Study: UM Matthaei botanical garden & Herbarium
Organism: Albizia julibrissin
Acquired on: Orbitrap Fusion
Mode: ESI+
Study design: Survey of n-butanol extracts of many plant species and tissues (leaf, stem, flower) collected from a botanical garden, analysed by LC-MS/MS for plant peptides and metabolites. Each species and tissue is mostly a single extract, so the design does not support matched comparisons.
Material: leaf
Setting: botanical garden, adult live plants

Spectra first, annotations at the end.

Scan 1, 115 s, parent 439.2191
85.0289 1; 114.1028 10 <C5H12N3+>; 115.0868 4 <C5H11N2O+>
131.1292 1; 144.0655 2 <C6H10NO3+>; 147.0440 26 <C9H7O2+>
155.1291 1; 156.1131 1 <C7H14N3O+>; 162.0760 4 <C6H12NO4+>
180.0866 1 <C6H14NO5+>; 217.1335 3 <C13H17N2O+>; 218.1175 4 <C13H16NO2+>
235.1440 4 <C13H19N2O2+>; 257.1604 1; 260.1393 15 <C14H18N3O2+ loss of C6H13NO5>
261.1231 1 <C14H17N2O3+ loss of C6H14N2O4>; 277.1658 27; 301.1659 2
302.1499 3 <C16H20N3O3+ loss of C4H11NO4>; 319.1763 5; 343.1765 2
344.1602 2 <C18H22N3O4+ loss of C2H9NO3>; 349.1870 2 <C17H25N4O4+ loss of C3H6O3>; 367.1761 1
403.1972 3 <C20H27N4O5+ loss of 2 H2O>; 421.2080 2 <C20H29N4O6+ loss of H2O>; 422.1920 2 <C20H28N3O7+ loss of NH3>
439.2184 100 <C20H31N4O7+ (precursor)>
Scan 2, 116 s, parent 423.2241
85.0290 2 <C4H5O2+>; 114.1028 8 <C5H12N3+>; 115.0868 3 <C5H11N2O+>
146.0812 4 <C6H12NO3+>; 147.0440 15 <C9H7O2+>; 156.1131 2 <C7H14N3O+>
164.0919 1; 172.0429 3; 217.1338 3 <C13H17N2O+>
218.1170 3; 235.1439 4 <C13H19N2O2+ loss of C7H12N2O4>; 260.1393 14 <C14H18N3O2+ loss of C6H13NO4>
261.1234 1; 277.1658 40; 301.1660 2
302.1502 3 <C16H20N3O3+ loss of C4H11NO3>; 319.1761 5 <C16H23N4O3+ loss of C4H8O3>; 343.1762 7 <C18H23N4O3+ loss of C2H8O3>
344.1608 3 <C18H22N3O4+ loss of C2H9NO2>; 387.2025 2 <C20H27N4O4+ loss of 2 H2O>; 406.1962 1
423.2238 100 <C20H31N4O6+ (precursor)>
Scan 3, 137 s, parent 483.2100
60.0563 7; 72.0814 9 <C4H10N+>; 114.1029 22 <C5H12N3+>
131.1292 100 <C5H15N4+>; 157.1084 14 <C6H13N4O+>; 177.0546 8 <C10H9O3+>
265.1559 3; 290.1492 7 <C15H20N3O3+ loss of C6H11NO6>; 307.1764 60
337.8250 5; 465.1963 4; 483.2098 52 <C21H31N4O9+ (precursor)>
Scan 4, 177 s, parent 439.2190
85.0289 1; 114.1028 9 <C5H12N3+>; 115.0869 3 <C5H11N2O+>
144.0656 3 <C6H10NO3+>; 147.0440 16 <C9H7O2+>; 155.1292 1
156.1131 2 <C7H14N3O+>; 162.0760 5 <C6H12NO4+>; 180.0870 2 <C6H14NO5+>
217.1333 2 <C13H17N2O+>; 218.1176 3 <C13H16NO2+>; 235.1440 5 <C13H19N2O2+>
257.1613 1 <C11H21N4O3+ loss of C9H10O4>; 260.1393 15 <C14H18N3O2+ loss of C6H13NO5>; 261.1226 1 <C14H17N2O3+ loss of C6H14N2O4>
277.1657 29; 301.1661 3; 302.1499 3 <C16H20N3O3+ loss of C4H11NO4>
319.1761 6; 343.1762 2; 344.1605 3 <C18H22N3O4+ loss of C2H9NO3>
349.1864 1 <C17H25N4O4+ loss of C3H6O3>; 367.1779 1; 403.1973 4 <C20H27N4O5+ loss of 2 H2O>
421.2075 2 <C20H29N4O6+ loss of H2O>; 422.1929 1; 439.2184 100 <C20H31N4O7+ (precursor)>
Scan 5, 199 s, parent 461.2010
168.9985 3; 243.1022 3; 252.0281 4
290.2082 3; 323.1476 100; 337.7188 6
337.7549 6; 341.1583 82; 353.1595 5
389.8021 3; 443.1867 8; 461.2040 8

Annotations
1 (439.2191): C20H31N4O7+; most likely C20H30N4O7 as [M+H]+. No structure assigned. Class: Cinnamic acids and derivatives.
Chance of each structure for C20H30N4O7 [M+H]+: N=C(NCCCCNC(=O)C=Cc1ccc(O)cc1)NC1OC(CO)C(O)C(O)C1O (in silico) (0.15); none of these (0.85)
2 (423.2241): C20H31N4O6+; most likely C20H30N4O6 as [M+H]+. No structure assigned. Class: Cinnamic acids and derivatives.
3 (483.2100): C21H31N4O9+; most likely C21H30N4O9 as [M+H]+. No structure assigned. Class: Organooxygen compounds.
4 (439.2190): C20H31N4O7+; most likely C20H30N4O7 as [M+H]+. No structure assigned. Class: Cinnamic acids and derivatives.
Chance of each structure for C20H30N4O7 [M+H]+: N=C(NCCCCNC(=O)C=Cc1ccc(O)cc1)NC1OC(CO)C(O)C(O)C1O (in silico) (0.15); none of these (0.85)
5 (461.2010): C20H30N4NaO7+; most likely C20H30N4O7 as [M+Na]+. No structure assigned. Class: Organooxygen compounds. This ion alone may not settle the call.
